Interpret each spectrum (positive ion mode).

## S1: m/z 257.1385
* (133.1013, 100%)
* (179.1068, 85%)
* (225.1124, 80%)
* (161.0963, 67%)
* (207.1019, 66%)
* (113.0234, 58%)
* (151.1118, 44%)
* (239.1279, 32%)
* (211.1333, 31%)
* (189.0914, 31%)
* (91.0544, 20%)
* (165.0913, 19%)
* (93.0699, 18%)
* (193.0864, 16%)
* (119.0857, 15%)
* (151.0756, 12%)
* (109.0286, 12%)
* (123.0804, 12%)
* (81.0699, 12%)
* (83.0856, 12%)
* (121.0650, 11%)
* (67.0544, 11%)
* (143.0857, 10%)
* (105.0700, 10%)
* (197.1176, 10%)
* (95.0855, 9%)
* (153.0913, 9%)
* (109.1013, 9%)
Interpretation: Ion C13H21O5+, likely [M+H]+ of C13H20O5; structure open. Eluted at 16.3 min.
Fragment ions: 67.0544: C5H7+; 81.0699: C6H9+; 83.0856: C6H11+; 91.0544: C7H7+; 93.0699: C7H9+; 95.0855: C7H11+; 105.0700: C8H9+; 109.0286: C6H5O2+; 109.1013: C8H13+; 113.0234: C5H5O3+; 119.0857: C9H11+; 121.0650: C8H9O+; 123.0804: C8H11O+; 133.1013: C10H13+; 143.0857: C11H11+; 151.0756: C9H11O2+; 151.1118: C10H15O+; 153.0913: C9H13O2+; 161.0963: C11H13O+ (C2H8O4 lost); 165.0913: C10H13O2+ (C3H8O3 lost); 179.1068: C11H15O2+ (C2H6O3 lost); 189.0914: C12H13O2+ (CH8O3 lost); 193.0864: C11H13O3+ (C2H8O2 lost); 197.1176: C11H17O3+ (C2H4O2 lost); 207.1019: C12H15O3+ (CH6O2 lost); 211.1333: C12H19O3+ (CH2O2 lost); 225.1124: C12H17O4+ (CH4O lost); 239.1279: C13H19O4+ (H2O lost)

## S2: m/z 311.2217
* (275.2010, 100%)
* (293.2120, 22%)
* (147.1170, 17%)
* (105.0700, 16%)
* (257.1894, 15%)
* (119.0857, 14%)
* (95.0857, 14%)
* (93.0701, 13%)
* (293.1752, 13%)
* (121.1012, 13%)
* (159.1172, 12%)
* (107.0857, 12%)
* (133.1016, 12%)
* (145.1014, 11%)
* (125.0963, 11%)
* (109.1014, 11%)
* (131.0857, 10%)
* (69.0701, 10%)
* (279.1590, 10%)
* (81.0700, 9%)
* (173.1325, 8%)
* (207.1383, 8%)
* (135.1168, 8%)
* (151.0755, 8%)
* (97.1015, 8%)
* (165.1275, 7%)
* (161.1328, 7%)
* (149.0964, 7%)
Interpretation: The ion is C18H31O4+. Likely class: Fatty Acyls. Eluted at 16.4 min.
Fragment ions: 69.0701: C5H9+; 81.0700: C6H9+; 93.0701: C7H9+; 95.0857: C7H11+; 97.1015: C7H13+; 105.0700: C8H9+; 107.0857: C8H11+; 109.1014: C8H13+; 119.0857: C9H11+; 125.0963: C8H13O+; 131.0857: C10H11+; 133.1016: C10H13+; 135.1168: C10H15+; 145.1014: C11H13+; 147.1170: C11H15+; 149.0964: C10H13O+; 151.0755: C9H11O2+; 159.1172: C12H15+; 161.1328: C12H17+; 165.1275: C11H17O+; 207.1383: C13H19O2+; 257.1894: C18H25O+ (3 H2O lost); 275.2010: C18H27O2+ (2 H2O lost); 293.2120: C18H29O3+ (H2O lost)

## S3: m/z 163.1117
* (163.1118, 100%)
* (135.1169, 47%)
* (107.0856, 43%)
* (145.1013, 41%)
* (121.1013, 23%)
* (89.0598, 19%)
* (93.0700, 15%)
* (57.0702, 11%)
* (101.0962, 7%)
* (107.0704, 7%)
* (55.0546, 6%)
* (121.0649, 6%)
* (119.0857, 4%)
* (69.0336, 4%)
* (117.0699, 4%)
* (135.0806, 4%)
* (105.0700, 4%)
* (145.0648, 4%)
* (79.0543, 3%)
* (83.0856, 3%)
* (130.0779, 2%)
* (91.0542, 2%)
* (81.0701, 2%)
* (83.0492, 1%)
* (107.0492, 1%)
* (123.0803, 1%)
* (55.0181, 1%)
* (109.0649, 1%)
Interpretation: The ion is C11H15O+. May be an in-source fragment. Eluted at 16.4 min.
Fragment ions: 55.0546: C4H7+; 57.0702: C4H9+; 69.0336: C4H5O+ (C7H10 lost); 79.0543: C6H7+ (C5H8O lost); 81.0701: C6H9+ (C5H6O lost); 83.0856: C6H11+ (C5H4O lost); 91.0542: C7H7+ (C4H8O lost); 93.0700: C7H9+ (C4H6O lost); 105.0700: C8H9+ (C3H6O lost); 107.0856: C8H11+ (C3H4O lost); 117.0699: C9H9+ (C2H6O lost); 119.0857: C9H11+ (C2H4O lost); 121.0649: C8H9O+ (C3H6 lost); 135.0806: C9H11O+ (C2H4 lost); 135.1169: C10H15+ (CO lost); 145.1013: C11H13+ (H2O lost); 163.1118: precursor

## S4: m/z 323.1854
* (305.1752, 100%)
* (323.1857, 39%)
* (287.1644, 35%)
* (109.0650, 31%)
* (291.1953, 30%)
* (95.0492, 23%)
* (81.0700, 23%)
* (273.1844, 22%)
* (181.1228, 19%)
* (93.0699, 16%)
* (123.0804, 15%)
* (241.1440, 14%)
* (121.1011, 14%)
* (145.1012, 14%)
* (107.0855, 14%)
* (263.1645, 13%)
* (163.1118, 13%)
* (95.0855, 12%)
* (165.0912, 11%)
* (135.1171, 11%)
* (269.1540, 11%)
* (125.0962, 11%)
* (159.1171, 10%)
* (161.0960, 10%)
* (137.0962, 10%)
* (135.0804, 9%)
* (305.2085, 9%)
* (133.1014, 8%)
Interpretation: The ion is C18H27O5+. Eluted at 16.5 min.
Fragment ions: 81.0700: C6H9+; 93.0699: C7H9+; 95.0492: C6H7O+; 95.0855: C7H11+; 107.0855: C8H11+; 109.0650: C7H9O+; 123.0804: C8H11O+; 125.0962: C8H13O+; 133.1014: C10H13+; 135.0804: C9H11O+; 135.1171: C10H15+; 137.0962: C9H13O+; 145.1012: C11H13+; 159.1171: C12H15+; 161.0960: C11H13O+; 163.1118: C11H15O+; 165.0912: C10H13O2+; 181.1228: C11H17O2+; 241.1440: C13H21O4+ (C5H6O lost); 263.1645: C16H23O3+ (C2H4O2 lost); 269.1540: C18H21O2+ (3 H2O lost); 287.1644: C18H23O3+ (2 H2O lost); 305.1752: C18H25O4+ (H2O lost); 323.1857: precursor

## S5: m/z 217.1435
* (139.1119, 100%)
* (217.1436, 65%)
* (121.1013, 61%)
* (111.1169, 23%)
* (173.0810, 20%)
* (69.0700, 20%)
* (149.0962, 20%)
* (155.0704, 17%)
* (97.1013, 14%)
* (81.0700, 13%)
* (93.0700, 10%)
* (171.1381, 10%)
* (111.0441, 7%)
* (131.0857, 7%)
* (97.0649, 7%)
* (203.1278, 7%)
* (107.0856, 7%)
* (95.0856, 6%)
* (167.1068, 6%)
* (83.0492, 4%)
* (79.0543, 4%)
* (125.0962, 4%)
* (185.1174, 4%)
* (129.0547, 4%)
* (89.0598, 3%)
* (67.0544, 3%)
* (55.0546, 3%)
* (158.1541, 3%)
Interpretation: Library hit: 10-Methoxy-10-oxodecanoic acid; C11H20O4; [M+H]+; COC(=O)CCCCCCCCC(=O)O. (Organic acids and derivatives / Hydroxy acids and derivatives). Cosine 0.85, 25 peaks. Eluted at 16.6 min.
Fragment ions: 55.0546: C4H7+; 67.0544: C5H7+; 69.0700: C5H9+; 79.0543: C6H7+; 81.0700: C6H9+; 83.0492: C5H7O+; 93.0700: C7H9+; 95.0856: C7H11+; 97.0649: C6H9O+; 97.1013: C7H13+; 107.0856: C8H11+; 111.1169: C8H15+; 131.0857: C10H11+ (CH10O4 lost); 139.1119: C9H15O+ (C2H6O3 lost); 149.0962: C10H13O+ (CH8O3 lost); 167.1068: C10H15O2+ (CH6O2 lost); 171.1381: C10H19O2+ (CH2O2 lost); 185.1174: C10H17O3+ (CH4O lost); 203.1278: C10H19O4+ (CH2 lost); 217.1436: precursor

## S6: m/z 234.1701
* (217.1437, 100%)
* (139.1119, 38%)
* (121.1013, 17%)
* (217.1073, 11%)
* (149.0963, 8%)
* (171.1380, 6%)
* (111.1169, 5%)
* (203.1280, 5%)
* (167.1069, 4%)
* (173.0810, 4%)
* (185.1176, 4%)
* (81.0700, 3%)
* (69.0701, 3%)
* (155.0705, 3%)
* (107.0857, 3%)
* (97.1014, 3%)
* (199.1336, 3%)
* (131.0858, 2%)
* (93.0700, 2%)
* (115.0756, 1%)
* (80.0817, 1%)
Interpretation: The ion is C11H24NO4+. Eluted at 16.6 min.
Fragment ions: 111.1169: C8H15+; 139.1119: C9H15O+ (C2H9NO3 lost); 149.0963: C10H13O+ (CH11NO3 lost); 171.1380: C10H19O2+ (CH5NO2 lost); 203.1280: C10H19O4+ (CH5N lost); 217.1437: C11H21O4+ (NH3 lost)

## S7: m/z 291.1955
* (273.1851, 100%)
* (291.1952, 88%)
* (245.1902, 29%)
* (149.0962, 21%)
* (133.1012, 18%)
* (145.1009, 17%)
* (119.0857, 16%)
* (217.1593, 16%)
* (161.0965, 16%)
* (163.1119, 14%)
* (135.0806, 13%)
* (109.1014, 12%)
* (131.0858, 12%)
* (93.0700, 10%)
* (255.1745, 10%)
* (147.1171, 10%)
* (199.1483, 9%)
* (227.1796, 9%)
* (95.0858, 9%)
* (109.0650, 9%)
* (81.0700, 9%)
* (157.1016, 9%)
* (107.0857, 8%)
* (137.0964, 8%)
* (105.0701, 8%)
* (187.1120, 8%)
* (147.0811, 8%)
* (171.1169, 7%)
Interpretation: The ion is C18H27O3+. Eluted at 16.6 min.
Fragment ions: 81.0700: C6H9+; 93.0700: C7H9+; 95.0858: C7H11+; 105.0701: C8H9+; 107.0857: C8H11+; 109.0650: C7H9O+; 109.1014: C8H13+; 119.0857: C9H11+; 131.0858: C10H11+; 133.1012: C10H13+; 135.0806: C9H11O+; 137.0964: C9H13O+; 145.1009: C11H13+; 147.0811: C10H11O+; 147.1171: C11H15+; 149.0962: C10H13O+; 157.1016: C12H13+; 161.0965: C11H13O+; 163.1119: C11H15O+; 171.1169: C13H15+; 187.1120: C13H15O+; 199.1483: C15H19+ (C3H8O3 lost); 217.1593: C15H21O+ (C3H6O2 lost); 227.1796: C17H23+ (CH2O2 + H2O lost); 245.1902: C17H25O+ (CH2O2 lost); 255.1745: C18H23O+ (2 H2O lost); 273.1851: C18H25O2+ (H2O lost); 291.1952: precursor

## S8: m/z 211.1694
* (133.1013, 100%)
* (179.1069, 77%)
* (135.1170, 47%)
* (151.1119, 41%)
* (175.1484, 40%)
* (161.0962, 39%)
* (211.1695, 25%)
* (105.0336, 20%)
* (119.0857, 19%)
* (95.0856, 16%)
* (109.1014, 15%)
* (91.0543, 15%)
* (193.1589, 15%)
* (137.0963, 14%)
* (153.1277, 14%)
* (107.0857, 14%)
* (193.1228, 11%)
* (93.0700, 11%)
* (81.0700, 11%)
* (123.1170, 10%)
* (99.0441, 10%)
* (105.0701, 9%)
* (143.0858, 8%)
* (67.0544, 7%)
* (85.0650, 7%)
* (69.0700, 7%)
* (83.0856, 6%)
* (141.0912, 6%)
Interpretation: The ion is C13H23O2+. Eluted at 16.7 min.
Fragment ions: 67.0544: C5H7+; 69.0700: C5H9+; 81.0700: C6H9+; 83.0856: C6H11+; 85.0650: C5H9O+; 91.0543: C7H7+; 93.0700: C7H9+; 95.0856: C7H11+; 99.0441: C5H7O2+; 105.0701: C8H9+; 107.0857: C8H11+; 109.1014: C8H13+; 123.1170: C9H15+ (C4H8O2 lost); 133.1013: C10H13+ (C3H10O2 lost); 135.1170: C10H15+ (C3H8O2 lost); 137.0963: C9H13O+ (C4H10O lost); 141.0912: C8H13O2+ (C5H10 lost); 151.1119: C10H15O+ (C3H8O lost); 153.1277: C10H17O+ (C3H6O lost); 175.1484: C13H19+ (2 H2O lost); 193.1589: C13H21O+ (H2O lost); 211.1695: precursor

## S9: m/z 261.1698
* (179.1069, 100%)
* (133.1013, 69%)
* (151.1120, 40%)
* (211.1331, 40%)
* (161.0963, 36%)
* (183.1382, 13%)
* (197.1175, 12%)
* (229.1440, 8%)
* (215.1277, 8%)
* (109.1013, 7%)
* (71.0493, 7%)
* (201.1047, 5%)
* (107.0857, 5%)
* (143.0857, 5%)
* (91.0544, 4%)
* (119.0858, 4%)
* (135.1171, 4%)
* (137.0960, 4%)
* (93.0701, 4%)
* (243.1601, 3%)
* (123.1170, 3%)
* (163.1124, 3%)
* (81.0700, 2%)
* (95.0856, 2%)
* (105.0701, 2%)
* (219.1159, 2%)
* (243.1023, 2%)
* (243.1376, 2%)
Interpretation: Ion C13H25O5+, likely [M+H]+ of C13H24O5; structure open. Eluted at 16.7 min.
Fragment ions: 71.0493: C4H7O+; 91.0544: C7H7+; 107.0857: C8H11+; 109.1013: C8H13+; 119.0858: C9H11+; 133.1013: C10H13+; 135.1171: C10H15+; 137.0960: C9H13O+; 143.0857: C11H11+; 151.1120: C10H15O+; 161.0963: C11H13O+; 179.1069: C11H15O2+ (C2H10O3 lost); 183.1382: C11H19O2+ (C2H6O3 lost); 197.1175: C11H17O3+ (C2H8O2 lost); 211.1331: C12H19O3+ (CH6O2 lost); 215.1277: C11H19O4+ (C2H6O lost); 229.1440: C12H21O4+ (CH4O lost)

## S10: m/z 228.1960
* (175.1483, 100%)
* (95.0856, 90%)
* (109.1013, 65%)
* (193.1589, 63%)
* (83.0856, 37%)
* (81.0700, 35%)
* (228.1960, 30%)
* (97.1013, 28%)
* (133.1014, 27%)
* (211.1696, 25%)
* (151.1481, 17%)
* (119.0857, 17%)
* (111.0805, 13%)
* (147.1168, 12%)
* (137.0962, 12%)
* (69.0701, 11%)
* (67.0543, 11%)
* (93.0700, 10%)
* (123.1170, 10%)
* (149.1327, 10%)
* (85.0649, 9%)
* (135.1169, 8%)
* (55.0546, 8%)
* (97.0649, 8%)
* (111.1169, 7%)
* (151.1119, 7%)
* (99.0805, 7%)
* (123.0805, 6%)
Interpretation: The ion is C13H26NO2+. Likely class: Fatty Acyls. Eluted at 16.7 min.
Fragment ions: 55.0546: C4H7+; 67.0543: C5H7+; 69.0701: C5H9+; 81.0700: C6H9+; 83.0856: C6H11+; 85.0649: C5H9O+; 93.0700: C7H9+; 95.0856: C7H11+; 97.0649: C6H9O+; 97.1013: C7H13+; 99.0805: C6H11O+; 109.1013: C8H13+; 111.0805: C7H11O+; 111.1169: C8H15+; 119.0857: C9H11+; 123.0805: C8H11O+; 123.1170: C9H15+; 133.1014: C10H13+ (C3H13NO2 lost); 135.1169: C10H15+ (C3H11NO2 lost); 147.1168: C11H15+ (C2H11NO2 lost); 149.1327: C11H17+ (C2H9NO2 lost); 151.1119: C10H15O+ (C3H11NO lost); 151.1481: C11H19+ (C2H7NO2 lost); 175.1483: C13H19+ (2 H2O + NH3 lost); 193.1589: C13H21O+ (H2O + NH3 lost); 211.1696: C13H23O2+ (NH3 lost); 228.1960: precursor

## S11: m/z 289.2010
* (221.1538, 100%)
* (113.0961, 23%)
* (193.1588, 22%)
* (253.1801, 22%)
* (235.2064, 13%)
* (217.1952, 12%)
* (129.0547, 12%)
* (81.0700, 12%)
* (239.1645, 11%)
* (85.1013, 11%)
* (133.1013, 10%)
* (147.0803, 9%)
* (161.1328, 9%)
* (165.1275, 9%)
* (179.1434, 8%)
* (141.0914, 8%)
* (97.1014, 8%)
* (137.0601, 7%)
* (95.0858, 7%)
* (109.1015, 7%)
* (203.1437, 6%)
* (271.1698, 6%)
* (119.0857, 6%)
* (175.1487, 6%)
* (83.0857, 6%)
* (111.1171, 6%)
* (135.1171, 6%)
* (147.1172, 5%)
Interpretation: Ion C15H29O5+, likely [M+H]+ of C15H28O5; structure open. Eluted at 16.7 min.
Fragment ions: 81.0700: C6H9+; 83.0857: C6H11+; 85.1013: C6H13+; 95.0858: C7H11+; 97.1014: C7H13+; 109.1015: C8H13+; 111.1171: C8H15+; 113.0961: C7H13O+; 119.0857: C9H11+; 129.0547: C6H9O3+; 133.1013: C10H13+; 135.1171: C10H15+; 137.0601: C8H9O2+; 141.0914: C8H13O2+; 147.0803: C10H11O+; 147.1172: C11H15+; 161.1328: C12H17+; 175.1487: C13H19+; 179.1434: C12H19O+; 193.1588: C13H21O+ (C2H8O4 lost); 203.1437: C14H19O+ (CH10O4 lost); 221.1538: C14H21O2+ (CH8O3 lost); 239.1645: C14H23O3+ (CH6O2 lost); 253.1801: C15H25O3+ (2 H2O lost)

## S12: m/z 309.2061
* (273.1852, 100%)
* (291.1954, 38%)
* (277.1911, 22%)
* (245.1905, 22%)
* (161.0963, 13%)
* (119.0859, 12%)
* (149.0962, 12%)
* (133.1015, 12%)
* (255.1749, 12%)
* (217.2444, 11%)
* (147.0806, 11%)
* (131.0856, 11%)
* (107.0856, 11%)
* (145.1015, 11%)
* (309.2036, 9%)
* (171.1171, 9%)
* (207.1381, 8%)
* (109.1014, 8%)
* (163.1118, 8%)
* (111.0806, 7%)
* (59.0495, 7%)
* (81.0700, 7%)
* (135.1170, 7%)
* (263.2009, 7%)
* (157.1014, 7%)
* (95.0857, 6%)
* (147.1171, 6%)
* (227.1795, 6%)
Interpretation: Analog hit: FA 18:2;O3 | [M+H-H2O]+ | delta -2.0157 | -H2. That gives C18H29O4+. The link is tentative. Eluted at 16.7 min.
Fragment ions: 81.0700: C6H9+; 95.0857: C7H11+; 107.0856: C8H11+; 109.1014: C8H13+; 111.0806: C7H11O+; 119.0859: C9H11+; 131.0856: C10H11+; 133.1015: C10H13+; 135.1170: C10H15+; 145.1015: C11H13+; 147.0806: C10H11O+; 147.1171: C11H15+; 149.0962: C10H13O+; 157.1014: C12H13+; 161.0963: C11H13O+; 163.1118: C11H15O+; 227.1795: C17H23+ (CH6O4 lost); 255.1749: C18H23O+ (3 H2O lost); 273.1852: C18H25O2+ (2 H2O lost); 291.1954: C18H27O3+ (H2O lost); 309.2036: precursor

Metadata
Source given for the study: environmental samples
Run details: extract: PPL solid-phase extraction; material: algae extract; method: laboratory 24
Title: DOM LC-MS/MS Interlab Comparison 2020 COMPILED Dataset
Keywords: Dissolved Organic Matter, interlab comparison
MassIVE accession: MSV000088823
